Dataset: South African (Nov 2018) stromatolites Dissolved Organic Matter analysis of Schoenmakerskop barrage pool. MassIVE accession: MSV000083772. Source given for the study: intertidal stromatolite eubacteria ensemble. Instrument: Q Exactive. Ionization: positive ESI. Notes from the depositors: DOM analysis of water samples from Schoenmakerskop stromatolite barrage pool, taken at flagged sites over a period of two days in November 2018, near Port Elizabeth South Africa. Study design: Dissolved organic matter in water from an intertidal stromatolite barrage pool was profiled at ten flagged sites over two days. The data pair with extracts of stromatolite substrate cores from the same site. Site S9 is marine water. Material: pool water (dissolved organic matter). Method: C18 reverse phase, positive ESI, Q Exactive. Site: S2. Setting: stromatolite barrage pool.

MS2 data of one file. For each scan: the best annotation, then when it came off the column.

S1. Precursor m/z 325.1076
81.0701 (55) "C6H9+", 83.0494 (34), 93.0699 (35), 95.0492 (33), 95.0855 (58) "C7H11+", 97.0649 (34), 99.0441 (36), 105.0700 (34), 107.0855 (50) "C8H11+", 109.0648 (40), 109.1012 (53), 111.0806 (33), 119.0854 (39), 121.1011 (50), 123.0804 (42) "C8H11O+", 123.1167 (80), 133.1013 (34), 135.0807 (28), 145.1012 (29), 147.0805 (186) "C10H11O+", 147.1169 (29), 149.0963 (30), 159.1172 (27), 179.0339 (999) "C9H7O4+", 208.1699 (29), 267.0652 (561) "C16H11O4+ (C3H6O lost)", 289.1797 (44), 325.1070 (71) "C19H17O5+ precursor"
Identity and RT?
C19H17O5+; most likely C19H16O5 as [M+H]+. No structure assigned. (p = 0.99). Observed at 8.0 min.
Possible structures for C19H16O5 [M+H]+ (probability): 6-hydroxywarfarin, CC(=O)CC(c1ccccc1)c1c(O)c2cc(O)ccc2oc1=O, p=0.09; 7-Hydroxywarfarin, CC(=O)CC(c1ccccc1)c1c(O)c2ccc(O)cc2oc1=O, p=0.07; R-8-Hydroxywarfarin, CC(=O)CC(c1ccccc1)c1c(O)c2cccc(O)c2oc1=O, p=0.07; none of these, p=0.77

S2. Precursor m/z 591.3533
81.0702 (149) "C6H9+", 93.0700 (100) "C7H9+", 95.0492 (100) "C6H7O+", 95.0856 (166) "C7H11+", 97.0648 (134) "C6H9O+", 105.0698 (104) "C8H9+", 107.0856 (177) "C8H11+", 109.0649 (141) "C7H9O+", 109.1012 (162) "C8H13+", 115.0753 (269) "C6H11O2+", 119.0856 (125) "C9H11+", 121.1012 (239), 133.1011 (150) "C10H13+", 135.0803 (96) "C9H11O+", 137.0959 (107) "C9H13O+", 145.1012 (131) "C11H13+", 147.1169 (195) "C11H15+", 149.0965 (105) "C10H13O+", 157.1014 (283) "C12H13+", 159.1169 (198) "C12H15+", 161.0962 (117) "C11H13O+", 171.1164 (129) "C13H15+", 173.1325 (95) "C13H17+", 175.1118 (153) "C12H15O+", 253.1950 (663) "C19H25+", 271.2057 (999) "C19H27O+", 415.3207 (111) "C27H43O3+", 591.3534 (279) "C33H51O9+ precursor"
Identity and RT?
Composition C33H51O9+; not identified further. (p = 1.00). Observed at 8.1 min.
Possible structures for C33H50O9 [M+H]+ (probability): CC1CCC2(OC1)OC1CC3C4CC=C5CC(OC(=O)C(O)C(O)C(O)C(O)C=O)CCC5(C)C4CCC3(C)C1C2C, p=0.10; none of these, p=0.90

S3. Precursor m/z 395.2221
81.0701 (172) "C6H9+", 95.0855 (184) "C7H11+", 107.0856 (292) "C8H11+", 109.1013 (248) "C8H13+", 119.0856 (315) "C9H11+", 121.1011 (213), 123.0805 (266) "C8H11O+", 133.1013 (400) "C10H13+", 145.1012 (199) "C11H13+", 149.0963 (190) "C10H13O+", 157.1013 (938) "C12H13+", 173.0962 (469) "C12H13O+", 183.0811 (201) "C13H11O+", 183.1169 (851) "C14H15+", 193.1225 (186) "C12H17O2+", 201.0910 (999) "C13H13O2+", 201.1269 (242) "C14H17O+", 203.1067 (973) "C13H15O2+", 211.1122 (184) "C15H15O+", 289.1944 (169) "C22H25+", 299.1804 (310), 317.1894 (227) "C23H25O+ (C2H6O3 lost)", 331.2055 (284) "C24H27O+ (CH2O2 + H2O lost)", 335.2004 (349) "C23H27O2+ (C2H4O2 lost)", 349.2179 (266), 359.1987 (210), 377.2126 (565), 395.2225 (492) "C25H31O4+ precursor"
What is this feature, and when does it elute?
Composition C25H31O4+; not identified further. (p = 0.99). Observed at 8.6 min.

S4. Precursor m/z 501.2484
81.0701 (248) "C6H9+", 93.0698 (225) "C7H9+", 95.0491 (202) "C6H7O+", 95.0855 (309) "C7H11+", 105.0698 (250) "C8H9+", 107.0855 (312) "C8H11+", 109.0649 (281) "C7H9O+", 109.1011 (244) "C8H13+", 117.0911 (999) "C6H13O2+", 118.0943 (358), 119.0855 (306) "C9H11+", 121.1010 (263), 123.0803 (222) "C8H11O+", 133.1010 (317) "C10H13+", 135.0806 (344) "C9H11O+", 137.0964 (218) "C9H13O+", 145.1011 (251) "C11H13+", 147.0803 (214) "C10H11O+", 149.0960 (338) "C10H13O+", 157.1012 (237) "C12H13+", 159.1170 (285) "C12H15+", 161.0963 (226) "C11H13O+", 171.1164 (249) "C13H15+", 173.0966 (253) "C12H13O+", 175.1119 (234) "C12H15O+", 175.1331 (303) "C9H19O3+", 176.1365 (242), 483.2332 (350)
Which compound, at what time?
Composition C28H37O8+; not identified further. (p = 1.00). Observed at 7.9 min.

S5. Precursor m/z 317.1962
81.0701 (159) "C6H9+", 83.0492 (220) "C5H7O+", 93.0699 (168) "C7H9+", 95.0855 (190) "C7H11+", 97.0648 (175) "C6H9O+", 101.0598 (882) "C5H9O2+", 105.0700 (95) "C8H9+", 107.0855 (208) "C8H11+", 109.1012 (139) "C8H13+", 111.0441 (999) "C6H7O2+", 119.0856 (116) "C9H11+", 121.1012 (103), 129.0546 (854) "C6H9O3+", 133.1012 (116) "C10H13+", 135.0806 (102) "C9H11O+", 135.1168 (525) "C10H15+", 145.1013 (112) "C11H13+", 147.0652 (636) "C6H11O4+", 153.1274 (804) "C10H17O+", 157.1013 (84) "C12H13+", 159.1169 (85) "C12H15+", 171.1380 (453) "C10H19O2+", 173.1327 (85) "C13H17+", 175.1117 (143), 271.1696 (124), 281.1747 (142) "C16H25O4+ (2 H2O lost)", 299.1647 (139), 299.1984 (154)
Identity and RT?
C16H29O6+; most likely C16H28O6 as [M+H]+. No structure assigned. (p = 0.96). Observed at 8.6 min.

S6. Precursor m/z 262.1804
79.0545 (10), 81.0701 (11), 95.0853 (12), 97.1012 (46) "C7H13+", 119.0855 (14), 121.1015 (21), 124.0394 (432) "C6H6NO2+", 135.1169 (28) "C10H15+", 138.0550 (146) "C7H8NO2+", 145.1009 (18) "C11H13+", 152.0709 (35) "C8H10NO2+", 163.1116 (34) "C11H15O+ (C5H9NO lost)", 164.0708 (14), 166.0862 (128) "C9H12NO2+ (C7H12 lost)", 178.0863 (13), 180.1023 (12), 181.1223 (10), 189.0542 (11), 190.0577 (16), 192.1018 (109) "C11H14NO2+ (C5H10 lost)", 206.1178 (13), 216.1415 (19), 221.1170 (12), 244.1027 (14), 244.1364 (22), 244.1690 (40) "C16H22NO+ (H2O lost)", 245.1163 (10), 262.1803 (999) "C16H24NO2+ precursor"
What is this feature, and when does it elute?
Composition C16H24NO2+; not identified further. (p = 1.00). Observed at 8.3 min.

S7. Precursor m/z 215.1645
81.0701 (100) "C6H9+", 83.0857 (85) "C6H11+", 95.0856 (209) "C7H11+", 97.0650 (31), 99.0443 (40) "C5H7O2+", 109.1012 (59) "C8H13+", 113.0963 (51) "C7H13O+", 123.0805 (107), 127.0755 (31), 131.0856 (35), 133.1010 (31), 137.1325 (473) "C10H17+ (C2H6O3 lost)", 141.0910 (156) "C8H13O2+ (C4H10O lost)", 145.1011 (62) "C11H13+ (CH10O3 lost)", 151.1480 (55) "C11H19+ (CH2O2 + H2O lost)", 155.0858 (34), 155.1431 (999) "C10H19O+ (C2H4O2 lost)", 157.1016 (61), 159.0808 (39), 159.1168 (56), 169.1018 (48), 169.1588 (200) "C11H21O+ (CH2O2 lost)", 171.1167 (32), 173.0961 (77), 173.1317 (32), 187.1118 (55), 197.0963 (31), 197.1535 (601) "C12H21O2+ (H2O lost)"
Identity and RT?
C12H23O3+; most likely C12H22O3 as [M+H]+. No structure assigned. (p = 0.95). Observed at 7.9 min.

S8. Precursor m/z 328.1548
83.0857 (11), 85.0285 (73) "C4H5O2+", 93.0699 (10), 95.0491 (18), 99.0441 (29), 100.0394 (19), 107.0492 (91) "C7H7O+", 107.0856 (15), 109.1011 (12), 121.1012 (14), 135.0804 (999) "C9H11O+", 145.1013 (18), 147.0806 (22), 153.1273 (25), 158.1176 (11), 161.0961 (35), 173.0962 (95) "C12H13O+", 176.1282 (339), 234.1126 (280) "C13H16NO3+ (C6H6O lost)", 269.1749 (25), 275.1644 (11), 282.1490 (20), 293.1747 (19), 293.2109 (11), 310.1446 (21), 328.1562 (29) "C19H22NO4+ precursor"
Annotation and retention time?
C19H22NO4+; most likely C19H21NO4 as [M+H]+. No structure assigned. (p = 0.85). Observed at 8.2 min.

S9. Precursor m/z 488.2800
107.0858 (11), 145.1015 (12), 163.0754 (115) "C10H11O2+", 190.0986 (15), 203.1066 (44) "C13H15O2+", 205.1224 (999) "C13H17O2+", 221.1171 (56) "C13H17O3+", 453.2376 (10), 470.2729 (29), 471.2502 (12), 488.2809 (171) "C31H38NO4+ precursor"
Which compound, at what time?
Ion formula probably C31H38NO4+. (p = 0.75). Observed at 7.9 min.

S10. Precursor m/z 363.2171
81.0701 (407) "C6H9+", 95.0856 (639) "C7H11+", 105.0699 (433) "C8H9+", 107.0855 (561) "C8H11+", 109.0648 (463) "C7H9O+", 109.1012 (469) "C8H13+", 119.0856 (604) "C9H11+", 121.1012 (454), 123.0804 (524) "C8H11O+", 131.0854 (362) "C10H11+", 133.1012 (514) "C10H13+", 135.0804 (443) "C9H11O+", 145.1011 (549) "C11H13+", 159.1170 (588) "C12H15+", 161.0959 (381) "C11H13O+", 187.1118 (433) "C13H15O+", 187.1480 (449) "C14H19+", 199.1483 (577) "C15H19+", 215.1432 (872) "C15H19O+", 243.1752 (420) "C17H23O+", 248.1769 (661) "C16H24O2+•", 285.1852 (504) "C19H25O2+ (C2H6O3 lost)", 317.1749 (377) "C19H25O4+ (C2H6O lost)", 327.1955 (447) "C21H27O3+ (2 H2O lost)", 331.1908 (999) "C20H27O4+ (CH4O lost)", 345.1696 (630), 345.2065 (445) "C21H29O4+ (H2O lost)", 363.2152 (820) "C21H31O5+ precursor"
Which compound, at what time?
Composition C21H31O5+; not identified further. (p = 0.99). Observed at 8.3 min.

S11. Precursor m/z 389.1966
81.0700 (149) "C6H9+", 93.0701 (151) "C7H9+", 95.0857 (177) "C7H11+", 105.0701 (140) "C8H9+", 107.0856 (168) "C8H11+", 109.0652 (155) "C7H9O+", 119.0856 (190) "C9H11+", 121.1011 (168), 123.0806 (143) "C8H11O+", 133.1011 (176) "C10H13+", 135.0804 (160) "C9H11O+", 145.1013 (172) "C11H13+", 149.0963 (131) "C10H13O+", 157.1014 (130) "C12H13+", 159.1170 (153) "C12H15+", 161.0964 (129) "C11H13O+", 187.1122 (143) "C13H15O+", 189.1275 (133) "C13H17O+", 283.1699 (152) "C19H23O2+", 297.1852 (134) "C20H25O2+ (C2H4O4 lost)", 311.1646 (152) "C20H23O3+ (C2H6O3 lost)", 325.1799 (176) "C21H25O3+ (CH2O2 + H2O lost)", 329.1750 (140) "C20H25O4+ (C2H4O2 lost)", 343.1909 (256) "C21H27O4+ (CH2O2 lost)", 353.1747 (175) "C22H25O4+ (2 H2O lost)", 371.1858 (434) "C22H27O5+ (H2O lost)", 371.2238 (159), 389.1953 (999) "C22H29O6+ precursor"
Identity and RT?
Ion formula probably C22H29O6+. (p = 0.61). Observed at 8.0 min.

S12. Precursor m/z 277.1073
81.0700 (29), 93.0699 (38), 95.0855 (35), 107.0855 (48) "C8H11+", 119.0855 (33), 121.1012 (38), 131.0856 (27), 133.1012 (31), 135.0804 (29), 145.1013 (31), 147.1170 (29), 157.1012 (41) "C12H13+", 159.1169 (39), 161.0962 (39), 171.1165 (30), 175.1118 (31), 191.0701 (79) "C11H11O3+ (C4H6O2 lost)", 193.0492 (45) "C10H9O4+ (C5H8O lost)", 203.1064 (29), 217.0496 (51) "C12H9O4+ (C3H8O lost)", 217.1198 (29), 231.1379 (44), 235.0601 (999) "C12H11O5+ (C3H6 lost)", 241.0858 (32), 259.0966 (44) "C15H15O4+ (H2O lost)", 259.1330 (45), 259.1692 (74), 277.1071 (242) "C15H17O5+ precursor"
Annotation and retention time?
Composition C15H17O5+; not identified further. (p = 0.99). Observed at 8.5 min.

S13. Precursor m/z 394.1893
79.0545 (60) "C6H7+", 81.0701 (143) "C6H9+", 93.0699 (115) "C7H9+", 95.0855 (168) "C7H11+", 107.0491 (52) "C7H7O+", 107.0855 (132) "C8H11+", 109.1012 (64) "C8H13+", 121.1010 (57), 136.0427 (529) "C4H10NO2S+", 149.1325 (247) "C11H17+", 177.1274 (124) "C12H17O+", 182.0482 (999) "C5H12NO4S+", 207.1015 (84) "C12H15O3+", 268.1909 (166) "C15H26NO3+", 299.1642 (54), 313.1797 (113), 317.1753 (52), 331.1535 (56), 331.1907 (107), 341.1752 (90), 348.1854 (133), 358.1704 (81), 359.1479 (81), 359.1858 (198), 376.1784 (107) "C17H30NO6S+ (H2O lost)", 377.1584 (147), 377.1970 (147), 394.1886 (204) "C17H32NO7S+ precursor"
What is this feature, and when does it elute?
C17H32NO7S+; most likely C17H31NO7S as [M+H]+. No structure assigned. Likely class: Carboxylic acids and derivatives. (p = 0.93). Observed at 7.9 min.

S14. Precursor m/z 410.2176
81.0702 (130) "C6H9+", 87.0442 (152) "C4H7O2+", 95.0493 (131) "C6H7O+", 95.0855 (132) "C7H11+", 101.0598 (685) "C5H9O2+", 102.0631 (238), 107.0856 (187) "C8H11+", 109.0651 (149) "C7H9O+", 109.1012 (147) "C8H13+", 119.0856 (151) "C9H11+", 121.1013 (130), 133.1013 (159) "C10H13+", 135.0804 (128) "C9H11O+", 145.1012 (130) "C11H13+", 149.0961 (138) "C10H13O+", 187.1117 (531) "C13H15O+", 203.1071 (132) "C13H15O2+", 287.1643 (130) "C18H23O3+", 329.1749 (329) "C20H25O4+ (CH7NO3 lost)", 333.1703 (132) "C19H25O5+ (C2H7NO2 lost)", 347.1859 (353) "C20H27O5+ (CH5NO2 lost)", 357.1690 (228) "C21H25O5+ (2 H2O + NH3 lost)", 357.2070 (184), 361.1646 (157) "C20H25O6+ (CH7NO lost)", 375.1798 (999) "C21H27O6+ (H2O + NH3 lost)", 375.2185 (315), 393.1911 (416) "C21H29O7+ (NH3 lost)", 410.2197 (129) "C21H32NO7+ precursor"
Identity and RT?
C21H32NO7+; most likely C21H28O7 as [M+NH4]+. No structure assigned. (p = 0.98). Observed at 8.0 min.

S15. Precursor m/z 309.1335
85.0649 (171) "C5H9O+", 95.0855 (219) "C7H11+", 107.0856 (200) "C8H11+", 109.1013 (226) "C8H13+", 119.0855 (185) "C9H11+", 121.1011 (178), 123.0804 (192) "C8H11O+", 161.0962 (182) "C11H13O+", 175.1118 (169) "C12H15O+", 189.0909 (276) "C12H13O2+", 195.1014 (312) "C11H15O3+", 197.0808 (466) "C10H13O4+", 199.0754 (353) "C13H11O2+", 203.1063 (241) "C13H15O2+", 210.1489 (249), 217.0862 (472) "C13H13O3+ (C3H8O3 lost)", 221.0811 (178) "C12H13O4+ (C4H8O2 lost)", 227.0703 (208) "C14H11O3+ (C2H10O3 lost)", 231.1018 (843) "C14H15O3+ (C2H6O3 lost)", 247.0964 (165) "C14H15O4+ (C2H6O2 lost)", 259.0966 (715) "C15H15O4+ (CH6O2 lost)", 263.1278 (459) "C15H19O4+ (CH2O2 lost)", 273.1850 (190), 277.1074 (312) "C15H17O5+ (CH4O lost)", 291.1226 (999) "C16H19O5+ (H2O lost)", 291.1587 (195), 291.1952 (314), 309.1313 (174) "C16H21O6+ precursor"
Identity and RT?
C16H21O6+; most likely C16H20O6 as [M+H]+. No structure assigned. (p = 0.83). Observed at 7.9 min.
Possible structures for C16H20O6 [M+H]+ (probability): COC1=C(OC)C(=O)C(CC=C(C)CCC(=O)O)=C(C)C1=O, p=0.10; COC1=C(OC)C(=O)C(CCC2(C)CCC(=O)O2)=C(C)C1=O, p=0.07; COCC12C(=O)C(OC)=CC(=O)C1CC=C(C)C2CC(=O)O, p=0.05; none of these, p=0.78

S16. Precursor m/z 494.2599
83.0493 (999) "C5H7O+", 87.0442 (221) "C4H7O2+", 95.0492 (52) "C6H7O+", 95.0858 (56) "C7H11+", 101.0598 (462) "C5H9O2+", 105.0548 (61) "C4H9O3+", 107.0856 (65) "C8H11+", 109.0649 (49) "C7H9O+", 109.1012 (48) "C8H13+", 119.0854 (53) "C9H11+", 121.1012 (73), 123.0806 (51) "C8H11O+", 133.1012 (59) "C10H13+", 149.0965 (46) "C10H13O+", 155.0704 (200) "C8H11O3+", 161.0962 (51) "C11H13O+", 169.0861 (338) "C9H13O3+", 173.0809 (90) "C8H13O4+", 175.1117 (50) "C12H15O+", 183.1019 (68) "C10H15O3+", 187.0967 (161) "C9H15O4+", 205.1071 (49) "C9H17O5+", 273.1328 (67) "C13H21O6+", 291.1443 (46) "C13H23O7+", 413.2369 (61) "C18H37O10+ (C4H3NO lost)", 441.2297 (63), 459.2421 (86), 477.2604 (65)
Annotation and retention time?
C22H40NO11+; most likely C22H36O11 as [M+NH4]+. No structure assigned. Likely class: Carboxylic acids and derivatives. (p = 0.96). Observed at 8.4 min.

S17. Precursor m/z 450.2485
81.0701 (232) "C6H9+", 93.0697 (233) "C7H9+", 95.0855 (333) "C7H11+", 107.0856 (349) "C8H11+", 109.0648 (265) "C7H9O+", 109.1012 (283) "C8H13+", 119.0854 (281) "C9H11+", 121.1009 (278), 123.0804 (235) "C8H11O+", 133.1012 (288) "C10H13+", 135.0806 (285) "C9H11O+", 145.1011 (310) "C11H13+", 149.0961 (259) "C10H13O+", 159.1165 (240) "C12H15+", 161.0960 (244) "C11H13O+", 175.1117 (248) "C12H15O+", 186.0549 (349) "C11H8NO2+", 264.8678 (433), 355.1899 (247) "C22H27O4+ (C2H9NO3 lost)", 369.2056 (438) "C23H29O4+ (CH7NO3 lost)", 387.1746 (230), 387.2189 (498), 397.1966 (525), 397.2394 (251), 415.1713 (291), 415.2125 (999) "C24H31O6+ (H2O + NH3 lost)", 433.1769 (232), 433.2275 (668)
Which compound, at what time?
Composition C24H36NO7+; not identified further. (p = 0.90). Observed at 8.4 min.

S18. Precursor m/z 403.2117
81.0701 (342) "C6H9+", 93.0699 (259) "C7H9+", 95.0492 (293) "C6H7O+", 95.0856 (385) "C7H11+", 105.0700 (302) "C8H9+", 107.0855 (398) "C8H11+", 109.0649 (284) "C7H9O+", 109.1013 (309) "C8H13+", 119.0855 (353) "C9H11+", 121.1009 (289), 123.0804 (277) "C8H11O+", 125.0964 (237) "C8H13O+", 131.0854 (289) "C10H11+", 133.1010 (316) "C10H13+", 135.0805 (280) "C9H11O+", 149.0961 (265) "C10H13O+", 159.1168 (322) "C12H15+", 161.0963 (310) "C11H13O+", 173.1326 (496) "C13H17+", 185.1322 (250) "C14H17+", 199.1118 (239) "C14H15O+", 217.1228 (288) "C14H17O2+", 339.1956 (393) "C22H27O3+ (CH2O2 + H2O lost)", 357.2098 (255), 367.1884 (313), 385.2012 (599) "C23H29O5+ (H2O lost)", 385.2472 (239), 403.2094 (999) "C23H31O6+ precursor"
Which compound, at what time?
Composition C23H31O6+; not identified further. (p = 0.98). Observed at 8.6 min.

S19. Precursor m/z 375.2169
81.0701 (266) "C6H9+", 93.0699 (192) "C7H9+", 95.0492 (175) "C6H7O+", 95.0856 (279) "C7H11+", 105.0701 (163) "C8H9+", 107.0856 (285) "C8H11+", 109.0647 (189) "C7H9O+", 109.1012 (262) "C8H13+", 119.0854 (200) "C9H11+", 121.1012 (225), 123.0805 (199) "C8H11O+", 131.0854 (164) "C10H11+", 133.1011 (292) "C10H13+", 135.0803 (181) "C9H11O+", 137.0962 (166) "C9H13O+", 145.1011 (205) "C11H13+", 149.0962 (198) "C10H13O+", 157.1013 (165) "C12H13+", 159.1167 (177) "C12H15+", 173.0958 (163) "C12H13O+", 311.2007 (192) "C21H27O2+ (CH2O2 + H2O lost)", 315.1592 (161) "C19H23O4+ (C3H8O lost)", 329.1746 (217) "C20H25O4+ (C2H6O lost)", 329.2123 (177), 339.1955 (193) "C22H27O3+ (2 H2O lost)", 357.1688 (289), 357.2065 (450) "C22H29O4+ (H2O lost)", 375.2160 (999) "C22H31O5+ precursor"
Which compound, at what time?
Composition C22H31O5+; not identified further. (p = 1.00). Observed at 8.6 min.
